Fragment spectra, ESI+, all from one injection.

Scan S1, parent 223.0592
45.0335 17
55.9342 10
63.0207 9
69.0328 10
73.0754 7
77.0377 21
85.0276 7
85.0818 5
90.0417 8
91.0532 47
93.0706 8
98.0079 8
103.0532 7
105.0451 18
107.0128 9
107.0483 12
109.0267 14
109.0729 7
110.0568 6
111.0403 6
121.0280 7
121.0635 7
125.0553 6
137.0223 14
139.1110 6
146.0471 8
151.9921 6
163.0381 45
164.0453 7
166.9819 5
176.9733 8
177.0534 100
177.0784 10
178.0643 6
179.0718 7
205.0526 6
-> The ion is C11H11O5+. Estimated probability 0.99. Observed at 149 s.
Fragment ions: 45.0335 C2H5O+ | 69.0328 C4H5O+ | 77.0377 C6H5+ | 85.0276 C4H5O2+ | 91.0532 C7H7+ | 93.0706 C7H9+ | 103.0532 C8H7+ | 107.0483 C7H7O+ | 121.0280 C7H5O2+ | 121.0635 C8H9O+ | 137.0223 C7H5O3+ | 163.0381 C9H7O3+ | 177.0534 C10H9O3+

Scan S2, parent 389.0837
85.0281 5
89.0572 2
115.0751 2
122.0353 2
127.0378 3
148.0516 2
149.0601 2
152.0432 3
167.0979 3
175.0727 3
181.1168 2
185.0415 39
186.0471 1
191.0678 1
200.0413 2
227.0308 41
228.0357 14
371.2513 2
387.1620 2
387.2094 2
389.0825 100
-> Ion C17H18NaO9+, likely [M+Na]+ of C17H18O9; structure open. Estimated probability 0.92. Observed at 157 s.
Fragment ions: 85.0281 C4H5O2+ | 115.0751 C6H11O2+ | 127.0378 C6H7O3+ | 149.0601 C9H9O2+ | 175.0727 C9H12NaO2+ | 185.0415 C6H10NaO5+ | 227.0308 C11H8NaO4+ | 389.0825 C17H18NaO9+ precursor
Chance of each structure for C17H18O9 [M+Na]+: Psoralenoside, O=C(O)C=Cc1cc2ccoc2cc1OC1OC(CO)C(O)C(O)C1O (0.18) | CC1=C(O)C(=O)c2c(OC3OC(CO)C(O)C(O)C3O)cccc2C1=O (0.05) | none of these (0.77)

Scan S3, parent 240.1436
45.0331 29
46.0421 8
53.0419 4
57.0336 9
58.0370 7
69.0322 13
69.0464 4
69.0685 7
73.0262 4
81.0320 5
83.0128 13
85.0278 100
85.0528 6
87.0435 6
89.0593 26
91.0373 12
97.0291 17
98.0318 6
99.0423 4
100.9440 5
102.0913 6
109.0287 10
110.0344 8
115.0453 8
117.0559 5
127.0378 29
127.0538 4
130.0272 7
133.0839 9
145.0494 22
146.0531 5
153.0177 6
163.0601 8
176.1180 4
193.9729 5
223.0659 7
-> Ion C9H22NO6+, likely [M+NH4]+ of C9H18O6; structure open. Likely class: Organooxygen compounds. Estimated probability 0.94. Observed at 147 s.
Fragment ions: 45.0331 C2H5O+ | 57.0336 C3H5O+ | 69.0322 C4H5O+ | 83.0128 C4H3O2+ | 85.0278 C4H5O2+ | 87.0435 C4H7O2+ | 89.0593 C4H9O2+ | 97.0291 C5H5O2+ | 109.0287 C6H5O2+ | 127.0378 C6H7O3+ | 145.0494 C6H9O4+ | 163.0601 C6H11O5+
Chance of each structure for C9H18O6 [M+NH4]+: 2-(hydroxymethyl)-6-propan-2-yloxyoxane-3,4,5-triol, CC(C)OC1OC(CO)C(O)C(O)C1O (0.32) | 2-(hydroxymethyl)-6-propoxyoxane-3,4,5-triol, CCCOC1OC(CO)C(O)C(O)C1O (0.22) | none of these (0.46)

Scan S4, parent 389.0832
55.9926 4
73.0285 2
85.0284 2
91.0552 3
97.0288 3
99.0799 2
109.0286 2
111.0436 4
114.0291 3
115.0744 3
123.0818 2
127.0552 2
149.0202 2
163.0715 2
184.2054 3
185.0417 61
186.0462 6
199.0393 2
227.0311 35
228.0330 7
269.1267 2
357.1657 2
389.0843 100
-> Ion C17H18NaO9+, likely [M+Na]+ of C17H18O9; structure open. Estimated probability 0.91. Observed at 157 s.
Fragment ions: 91.0552 C7H7+ | 97.0288 C5H5O2+ | 111.0436 C6H7O2+ | 115.0744 C6H11O2+ | 185.0417 C6H10NaO5+ | 199.0393 C12H7O3+ | 227.0311 C11H8NaO4+ | 389.0843 C17H18NaO9+ precursor
Chance of each structure for C17H18O9 [M+Na]+: Psoralenoside, O=C(O)C=Cc1cc2ccoc2cc1OC1OC(CO)C(O)C(O)C1O (0.18) | CC1=C(O)C(=O)c2c(OC3OC(CO)C(O)C(O)C3O)cccc2C1=O (0.05) | none of these (0.77)

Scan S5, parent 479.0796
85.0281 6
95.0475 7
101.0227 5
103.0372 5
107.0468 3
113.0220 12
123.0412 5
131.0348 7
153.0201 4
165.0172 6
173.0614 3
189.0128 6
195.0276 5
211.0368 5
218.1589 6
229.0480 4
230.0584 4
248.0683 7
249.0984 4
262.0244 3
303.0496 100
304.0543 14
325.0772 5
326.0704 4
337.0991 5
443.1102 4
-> Level 3: C21H18O13 | [M+H]+ | Quercetin-3-O-glucuronide or isomer | O=C(O)C1OC(Oc2c(-c3ccc(O)c(O)c3)oc3cc(O)cc(O)c3c2=O)C(O)C(O)C1O. Belongs to Phenylpropanoids and polyketides / Flavonoids. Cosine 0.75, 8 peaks. Observed at 161 s.
Fragment ions: 85.0281 C4H5O2+ | 113.0220 C5H5O3+ | 131.0348 C5H7O4+ | 165.0172 C8H5O4+ | 229.0480 C13H9O4+ | 303.0496 C15H11O7+

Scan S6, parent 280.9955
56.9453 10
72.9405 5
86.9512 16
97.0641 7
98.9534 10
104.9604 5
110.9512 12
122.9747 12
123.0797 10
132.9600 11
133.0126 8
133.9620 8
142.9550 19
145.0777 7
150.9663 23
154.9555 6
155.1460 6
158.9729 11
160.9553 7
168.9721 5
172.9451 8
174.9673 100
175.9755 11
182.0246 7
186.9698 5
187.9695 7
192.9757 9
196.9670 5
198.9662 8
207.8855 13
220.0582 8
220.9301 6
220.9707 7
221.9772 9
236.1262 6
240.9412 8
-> Unassigned. Observed at 108 s.

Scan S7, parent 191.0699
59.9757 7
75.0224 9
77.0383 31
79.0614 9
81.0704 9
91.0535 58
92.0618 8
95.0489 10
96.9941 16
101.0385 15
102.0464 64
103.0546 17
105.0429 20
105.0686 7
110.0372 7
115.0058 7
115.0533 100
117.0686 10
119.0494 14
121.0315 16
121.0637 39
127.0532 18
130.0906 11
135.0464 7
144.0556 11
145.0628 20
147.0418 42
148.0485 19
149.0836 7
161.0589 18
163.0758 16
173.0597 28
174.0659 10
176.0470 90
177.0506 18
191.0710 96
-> The ion is C11H11O3+. Estimated probability 1.00. Observed at 156 s.
Fragment ions: 77.0383 C6H5+ | 91.0535 C7H7+ | 95.0489 C6H7O+ | 101.0385 C8H5+ | 102.0464 C8H6+• | 103.0546 C8H7+ | 105.0686 C8H9+ | 115.0533 C9H7+ | 117.0686 C9H9+ | 119.0494 C8H7O+ | 121.0637 C8H9O+ | 127.0532 C10H7+ | 144.0556 C10H8O+• | 161.0589 C10H9O2+ | 163.0758 C10H11O2+ | 173.0597 C11H9O2+ | 176.0470 C10H8O3+• | 191.0710 C11H11O3+ precursor

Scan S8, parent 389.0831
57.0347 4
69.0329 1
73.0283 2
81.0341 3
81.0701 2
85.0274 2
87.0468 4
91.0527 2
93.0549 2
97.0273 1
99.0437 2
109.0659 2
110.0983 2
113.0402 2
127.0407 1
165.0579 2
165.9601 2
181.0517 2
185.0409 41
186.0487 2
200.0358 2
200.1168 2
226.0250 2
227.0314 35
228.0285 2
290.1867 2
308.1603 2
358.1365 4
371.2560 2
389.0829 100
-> Ion C17H18NaO9+, likely [M+Na]+ of C17H18O9; structure open. Estimated probability 0.91. Observed at 156 s.
Fragment ions: 73.0283 C3H5O2+ | 81.0341 C5H5O+ | 81.0701 C6H9+ | 85.0274 C4H5O2+ | 93.0549 C3H9O3+ | 99.0437 C5H7O2+ | 109.0659 C7H9O+ | 185.0409 C6H10NaO5+ | 227.0314 C11H8NaO4+ | 389.0829 C17H18NaO9+ precursor
Chance of each structure for C17H18O9 [M+Na]+: Psoralenoside, O=C(O)C=Cc1cc2ccoc2cc1OC1OC(CO)C(O)C(O)C1O (0.18) | CC1=C(O)C(=O)c2c(OC3OC(CO)C(O)C(O)C3O)cccc2C1=O (0.05) | none of these (0.77)

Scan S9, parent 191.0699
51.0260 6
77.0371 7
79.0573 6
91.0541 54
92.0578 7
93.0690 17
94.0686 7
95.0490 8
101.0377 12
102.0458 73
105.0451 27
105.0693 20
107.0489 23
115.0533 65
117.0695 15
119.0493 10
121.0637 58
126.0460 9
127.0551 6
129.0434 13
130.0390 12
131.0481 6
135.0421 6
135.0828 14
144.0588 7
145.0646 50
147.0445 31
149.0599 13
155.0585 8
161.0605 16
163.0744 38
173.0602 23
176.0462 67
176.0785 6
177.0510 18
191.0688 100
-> The ion is C11H11O3+. Estimated probability 1.00. Observed at 155 s.
Fragment ions: 91.0541 C7H7+ | 93.0690 C7H9+ | 95.0490 C6H7O+ | 101.0377 C8H5+ | 102.0458 C8H6+• | 105.0693 C8H9+ | 107.0489 C7H7O+ | 115.0533 C9H7+ | 117.0695 C9H9+ | 119.0493 C8H7O+ | 121.0637 C8H9O+ | 126.0460 C10H6+• | 127.0551 C10H7+ | 131.0481 C9H7O+ | 145.0646 C10H9O+ | 147.0445 C9H7O2+ | 149.0599 C9H9O2+ | 161.0605 C10H9O2+ | 163.0744 C10H11O2+ | 173.0602 C11H9O2+ | 176.0462 C10H8O3+• | 191.0688 C11H11O3+ precursor

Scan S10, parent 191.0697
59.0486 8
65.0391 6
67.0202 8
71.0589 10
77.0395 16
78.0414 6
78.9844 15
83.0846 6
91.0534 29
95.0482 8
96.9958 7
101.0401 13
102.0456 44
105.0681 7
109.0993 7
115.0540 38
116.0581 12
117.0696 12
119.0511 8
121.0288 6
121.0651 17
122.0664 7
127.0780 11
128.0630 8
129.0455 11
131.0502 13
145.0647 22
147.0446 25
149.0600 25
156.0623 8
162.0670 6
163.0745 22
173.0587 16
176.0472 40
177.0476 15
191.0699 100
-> The ion is C11H11O3+. Estimated probability 1.00. Observed at 157 s.
Fragment ions: 59.0486 C3H7O+ | 65.0391 C5H5+ | 77.0395 C6H5+ | 91.0534 C7H7+ | 95.0482 C6H7O+ | 102.0456 C8H6+• | 115.0540 C9H7+ | 117.0696 C9H9+ | 121.0288 C7H5O2+ | 121.0651 C8H9O+ | 128.0630 C10H8+• | 131.0502 C9H7O+ | 145.0647 C10H9O+ | 147.0446 C9H7O2+ | 149.0600 C9H9O2+ | 162.0670 C10H10O2+• | 163.0745 C10H11O2+ | 173.0587 C11H9O2+ | 176.0472 C10H8O3+• | 191.0699 C11H11O3+ precursor

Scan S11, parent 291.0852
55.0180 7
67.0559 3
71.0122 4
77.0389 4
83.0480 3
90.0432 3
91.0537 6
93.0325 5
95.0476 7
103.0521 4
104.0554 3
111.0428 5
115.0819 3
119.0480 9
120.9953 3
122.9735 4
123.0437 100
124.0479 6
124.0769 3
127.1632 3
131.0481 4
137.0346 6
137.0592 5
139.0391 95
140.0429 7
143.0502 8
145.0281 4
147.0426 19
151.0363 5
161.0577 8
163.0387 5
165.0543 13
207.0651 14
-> Level 3: C15H14O6 | [M+H]+ | epicatechin or isomer | Oc1cc(O)c2c(c1)OC(c1ccc(O)c(O)c1)C(O)C2 Could also be 3`,4,4`,5,7-Pentahydroxyflavan (Oc1cc(O)c2c(c1)OC(c1ccc(O)c(O)c1)CC2O). Belongs to Flavonoids. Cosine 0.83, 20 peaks. Observed at 146 s.
Fragment ions: 55.0180 C3H3O+ | 83.0480 C5H7O+ | 91.0537 C7H7+ | 93.0325 C6H5O+ | 111.0428 C6H7O2+ | 119.0480 C8H7O+ | 123.0437 C7H7O2+ | 137.0592 C8H9O2+ | 139.0391 C7H7O3+ | 147.0426 C9H7O2+ | 163.0387 C9H7O3+ | 165.0543 C9H9O3+ | 207.0651 C11H11O4+

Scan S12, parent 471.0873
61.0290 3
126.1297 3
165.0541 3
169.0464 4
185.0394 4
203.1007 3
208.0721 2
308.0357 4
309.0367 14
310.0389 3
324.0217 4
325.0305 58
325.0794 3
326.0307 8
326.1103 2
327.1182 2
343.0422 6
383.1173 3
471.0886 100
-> [M+Na]+ of C21H20O11. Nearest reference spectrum quercitrin, CC1OC(Oc2c(-c3ccc(O)c(O)c3)oc3cc(O)cc(O)c3c2=O)C(O)C(O)C1O; the fit is partial, so an isomer is as likely. Belongs to Phenylpropanoids and polyketides > Flavonoids. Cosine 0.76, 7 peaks. Observed at 154 s.
Fragment ions: 169.0464 C6H10NaO4+ | 309.0367 C15H10NaO6+ | 325.0305 C15H10NaO7+ | 471.0886 C21H20NaO11+ precursor

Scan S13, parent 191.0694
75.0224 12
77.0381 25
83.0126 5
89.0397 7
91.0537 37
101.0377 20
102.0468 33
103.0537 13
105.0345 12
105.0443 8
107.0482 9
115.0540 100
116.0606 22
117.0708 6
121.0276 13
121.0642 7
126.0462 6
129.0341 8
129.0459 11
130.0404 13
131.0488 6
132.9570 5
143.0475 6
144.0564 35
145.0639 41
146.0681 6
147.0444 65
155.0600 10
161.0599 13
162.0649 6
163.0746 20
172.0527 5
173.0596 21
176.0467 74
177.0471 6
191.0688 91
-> The ion is C11H11O3+. Estimated probability 1.00. Observed at 149 s.
Fragment ions: 77.0381 C6H5+ | 83.0126 C4H3O2+ | 91.0537 C7H7+ | 101.0377 C8H5+ | 102.0468 C8H6+• | 103.0537 C8H7+ | 105.0345 C7H5O+ | 107.0482 C7H7O+ | 115.0540 C9H7+ | 116.0606 C9H8+• | 117.0708 C9H9+ | 121.0276 C7H5O2+ | 121.0642 C8H9O+ | 129.0341 C9H5O+ | 130.0404 C9H6O+• | 131.0488 C9H7O+ | 144.0564 C10H8O+• | 145.0639 C10H9O+ | 147.0444 C9H7O2+ | 161.0599 C10H9O2+ | 163.0746 C10H11O2+ | 173.0596 C11H9O2+ | 176.0467 C10H8O3+• | 191.0688 C11H11O3+ precursor

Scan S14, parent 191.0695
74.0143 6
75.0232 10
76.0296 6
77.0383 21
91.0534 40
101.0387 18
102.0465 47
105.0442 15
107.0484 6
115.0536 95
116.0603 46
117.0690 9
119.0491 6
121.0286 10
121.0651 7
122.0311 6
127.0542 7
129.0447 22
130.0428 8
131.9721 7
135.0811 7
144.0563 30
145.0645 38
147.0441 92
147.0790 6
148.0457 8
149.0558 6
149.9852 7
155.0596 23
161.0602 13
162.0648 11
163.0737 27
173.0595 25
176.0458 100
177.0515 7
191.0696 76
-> The ion is C11H11O3+. Estimated probability 1.00. Observed at 148 s.
Fragment ions: 77.0383 C6H5+ | 91.0534 C7H7+ | 101.0387 C8H5+ | 102.0465 C8H6+• | 107.0484 C7H7O+ | 115.0536 C9H7+ | 117.0690 C9H9+ | 119.0491 C8H7O+ | 121.0286 C7H5O2+ | 121.0651 C8H9O+ | 127.0542 C10H7+ | 135.0811 C9H11O+ | 144.0563 C10H8O+• | 145.0645 C10H9O+ | 147.0441 C9H7O2+ | 147.0790 C10H11O+ | 161.0602 C10H9O2+ | 173.0595 C11H9O2+ | 176.0458 C10H8O3+• | 191.0696 C11H11O3+ precursor

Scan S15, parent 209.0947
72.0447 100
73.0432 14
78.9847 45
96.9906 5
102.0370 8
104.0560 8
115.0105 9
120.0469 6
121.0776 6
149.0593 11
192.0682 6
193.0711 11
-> Ion C7H17N2O3S+, likely [M+H]+ of C7H16N2O3S; structure open. Estimated probability 0.90. Observed at 81 s.
Fragment ions: 72.0447 C3H6NO+ | 78.9847 CH3O2S+ | 102.0370 C4H8NS+ | 120.0469 C4H10NOS+ | 192.0682 C7H14NO3S+

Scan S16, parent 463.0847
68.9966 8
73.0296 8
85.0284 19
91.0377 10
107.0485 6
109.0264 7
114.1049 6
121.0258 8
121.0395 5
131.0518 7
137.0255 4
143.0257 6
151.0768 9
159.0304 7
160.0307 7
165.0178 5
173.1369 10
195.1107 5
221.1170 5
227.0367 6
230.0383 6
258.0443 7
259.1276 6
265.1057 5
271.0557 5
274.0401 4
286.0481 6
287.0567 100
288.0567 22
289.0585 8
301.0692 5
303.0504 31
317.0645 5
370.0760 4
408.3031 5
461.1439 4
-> The ion is C21H19O12+. Likely class: Flavonoids. Estimated probability 1.00. Observed at 153 s.
Fragment ions: 68.9966 C3HO2+ | 85.0284 C4H5O2+ | 91.0377 C3H7O3+ | 107.0485 C7H7O+ | 165.0178 C8H5O4+ | 287.0567 C15H11O6+ | 301.0692 C16H13O6+ | 303.0504 C15H11O7+ | 317.0645 C16H13O7+

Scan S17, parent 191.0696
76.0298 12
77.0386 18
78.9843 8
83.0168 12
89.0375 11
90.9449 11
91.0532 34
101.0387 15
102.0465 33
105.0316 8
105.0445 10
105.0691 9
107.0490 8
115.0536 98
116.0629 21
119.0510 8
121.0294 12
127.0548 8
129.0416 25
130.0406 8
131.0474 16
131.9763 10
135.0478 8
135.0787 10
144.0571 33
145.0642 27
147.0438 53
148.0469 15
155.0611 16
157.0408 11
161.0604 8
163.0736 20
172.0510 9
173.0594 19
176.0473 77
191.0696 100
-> The ion is C11H11O3+. Estimated probability 1.00. Observed at 147 s.
Fragment ions: 76.0298 C6H4+• | 77.0386 C6H5+ | 89.0375 C7H5+ | 91.0532 C7H7+ | 101.0387 C8H5+ | 102.0465 C8H6+• | 105.0691 C8H9+ | 107.0490 C7H7O+ | 115.0536 C9H7+ | 116.0629 C9H8+• | 121.0294 C7H5O2+ | 127.0548 C10H7+ | 144.0571 C10H8O+• | 145.0642 C10H9O+ | 147.0438 C9H7O2+ | 161.0604 C10H9O2+ | 173.0594 C11H9O2+ | 176.0473 C10H8O3+• | 191.0696 C11H11O3+ precursor

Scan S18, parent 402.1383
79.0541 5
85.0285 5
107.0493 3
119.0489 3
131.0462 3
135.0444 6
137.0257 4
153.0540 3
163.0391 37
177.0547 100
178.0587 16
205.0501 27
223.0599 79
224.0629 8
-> Ion C17H24NO10+, likely [M+NH4]+ of C17H20O10; structure open. Estimated probability 0.81. Observed at 148 s.
Fragment ions: 79.0541 C6H7+ | 85.0285 C4H5O2+ | 135.0444 C8H7O2+ | 163.0391 C9H7O3+ | 177.0547 C10H9O3+ | 205.0501 C11H9O4+ | 223.0599 C11H11O5+

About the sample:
Organism: Nepenthes x ventrata
Acquired on: Bruker Daltonics maXis series
Sample metadata: time: 72 h; method: diluted 1:10 injection, positive mode; extract: non-polar (MTBE); treatment: fed Drosophila melanogaster; material: leaf blade
Dataset: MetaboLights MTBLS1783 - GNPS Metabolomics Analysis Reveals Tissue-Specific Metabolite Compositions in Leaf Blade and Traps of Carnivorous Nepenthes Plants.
